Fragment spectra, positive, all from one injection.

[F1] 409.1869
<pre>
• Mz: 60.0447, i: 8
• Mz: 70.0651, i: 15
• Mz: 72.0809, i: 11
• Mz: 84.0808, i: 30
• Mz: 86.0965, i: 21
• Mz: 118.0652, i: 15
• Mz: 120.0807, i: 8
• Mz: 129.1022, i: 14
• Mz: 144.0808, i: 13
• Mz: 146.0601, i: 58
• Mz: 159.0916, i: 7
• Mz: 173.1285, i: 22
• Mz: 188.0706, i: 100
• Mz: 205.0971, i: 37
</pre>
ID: The ion is C22H25N4O4+. Likely class: Indoles and derivatives. Elutes at 66 s.
Ranked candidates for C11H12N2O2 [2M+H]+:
  Tryptophan, NC(Cc1c[nH]c2ccccc12)C(=O)O, p=30%
  none of these, p=70%

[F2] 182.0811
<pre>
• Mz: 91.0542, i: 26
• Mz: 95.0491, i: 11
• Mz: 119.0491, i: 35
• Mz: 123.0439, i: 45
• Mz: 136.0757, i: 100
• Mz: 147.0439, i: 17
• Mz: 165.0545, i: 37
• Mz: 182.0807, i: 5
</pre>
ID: Tyrosine, C9H11NO3, [M+H]+, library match (level 2). SMILES NC(Cc1ccc(O)cc1)C(=O)O. Belongs to Organic acids and derivatives / Carboxylic acids and derivatives. Elutes at 68 s.

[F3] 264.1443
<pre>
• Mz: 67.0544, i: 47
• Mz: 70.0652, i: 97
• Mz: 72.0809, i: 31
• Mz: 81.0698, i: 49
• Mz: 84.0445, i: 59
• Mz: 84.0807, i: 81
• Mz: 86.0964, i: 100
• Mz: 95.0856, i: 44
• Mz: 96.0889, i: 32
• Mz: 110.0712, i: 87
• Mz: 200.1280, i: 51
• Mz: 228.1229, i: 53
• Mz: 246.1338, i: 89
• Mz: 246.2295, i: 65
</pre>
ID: Formula C11H21NO6 ([M+H]+), rings plus double bonds: 2. No structure assigned. Elutes at 69 s.

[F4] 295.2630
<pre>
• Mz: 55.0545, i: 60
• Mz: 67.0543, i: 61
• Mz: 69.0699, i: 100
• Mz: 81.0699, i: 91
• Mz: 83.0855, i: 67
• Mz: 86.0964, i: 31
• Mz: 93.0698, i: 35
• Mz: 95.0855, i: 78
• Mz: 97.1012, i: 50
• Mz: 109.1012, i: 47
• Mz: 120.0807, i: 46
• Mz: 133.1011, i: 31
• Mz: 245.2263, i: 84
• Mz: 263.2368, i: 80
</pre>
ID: Not annotated. Elutes at 70 s.

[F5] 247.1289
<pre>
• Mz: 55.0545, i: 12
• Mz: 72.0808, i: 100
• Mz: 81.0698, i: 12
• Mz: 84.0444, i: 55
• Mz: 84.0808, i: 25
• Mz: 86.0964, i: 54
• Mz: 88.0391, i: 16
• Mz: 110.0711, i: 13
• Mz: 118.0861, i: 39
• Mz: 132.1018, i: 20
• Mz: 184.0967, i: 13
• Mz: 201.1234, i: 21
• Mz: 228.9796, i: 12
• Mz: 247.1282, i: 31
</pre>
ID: Likely formula C10H18N2O5 ([M+H]+, ion C10H19N2O5+). Likely class: Carboxylic acids and derivatives. Elutes at 73 s.
Ranked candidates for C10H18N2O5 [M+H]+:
  gamma-glutamylvaline, CC(C)C(NC(=O)CCC(N)C(=O)O)C(=O)O, p=25%
  H-glu-val-oh, CC(C)C(NC(=O)C(N)CCC(=O)O)C(=O)O, p=7%
  Asp-Ile, CCC(C)C(NC(=O)C(N)CC(=O)O)C(=O)O, p=5%
  2-amino-5-[[(1S)-1-carboxybutyl]amino]-5-oxopentanoic acid, CCCC(NC(=O)CCC(N)C(=O)O)C(=O)O, p=4%
  none of these, p=59%

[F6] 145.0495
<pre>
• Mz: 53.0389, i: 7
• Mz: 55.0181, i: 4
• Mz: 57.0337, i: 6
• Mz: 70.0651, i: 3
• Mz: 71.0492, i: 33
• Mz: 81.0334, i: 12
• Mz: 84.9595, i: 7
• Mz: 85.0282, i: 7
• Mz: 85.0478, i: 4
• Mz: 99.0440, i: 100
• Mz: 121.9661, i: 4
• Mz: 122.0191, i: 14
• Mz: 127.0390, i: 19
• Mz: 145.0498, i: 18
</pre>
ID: The ion is C6H9O4+. Elutes at 75 s.

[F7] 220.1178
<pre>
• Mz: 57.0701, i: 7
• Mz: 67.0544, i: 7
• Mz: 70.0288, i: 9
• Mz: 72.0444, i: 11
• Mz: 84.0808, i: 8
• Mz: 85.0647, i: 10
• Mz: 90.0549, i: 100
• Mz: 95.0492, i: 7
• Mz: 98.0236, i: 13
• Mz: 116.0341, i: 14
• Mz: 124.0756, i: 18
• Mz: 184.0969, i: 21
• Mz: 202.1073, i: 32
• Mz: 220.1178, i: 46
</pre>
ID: C9H17NO5, seen as [M+H]+. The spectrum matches pantothenic acid, CC(C)(CO)C(O)C(=O)NCCC(=O)O (MSI level 2). Belongs to Organooxygen compounds. Elutes at 75 s.

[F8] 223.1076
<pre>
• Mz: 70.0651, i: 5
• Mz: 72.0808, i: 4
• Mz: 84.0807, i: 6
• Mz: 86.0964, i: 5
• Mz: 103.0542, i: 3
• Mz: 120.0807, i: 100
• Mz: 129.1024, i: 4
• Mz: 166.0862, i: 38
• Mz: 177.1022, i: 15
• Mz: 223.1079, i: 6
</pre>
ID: C11H14N2O3, [M+H]+: Glycyl-L-phenylalanine or an isomer (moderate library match). NCC(=O)NC(Cc1ccccc1)C(=O)O. Belongs to Organic acids and derivatives > Carboxylic acids and derivatives. Elutes at 75 s.

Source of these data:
Organism: Mus musculus
Acquired on: Q Exactive
Preparation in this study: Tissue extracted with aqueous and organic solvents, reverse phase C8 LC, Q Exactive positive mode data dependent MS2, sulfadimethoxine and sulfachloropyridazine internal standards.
Treatment: Trypanosoma cruzi infection
Distance from anus: 25 cm
Health: Chagas disease
Method: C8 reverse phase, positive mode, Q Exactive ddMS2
Setting: jejunum
Material: small intestine tissue
Time: 89 days post infection
Dataset: Mice GIMap Small-Intestine Positive
Repository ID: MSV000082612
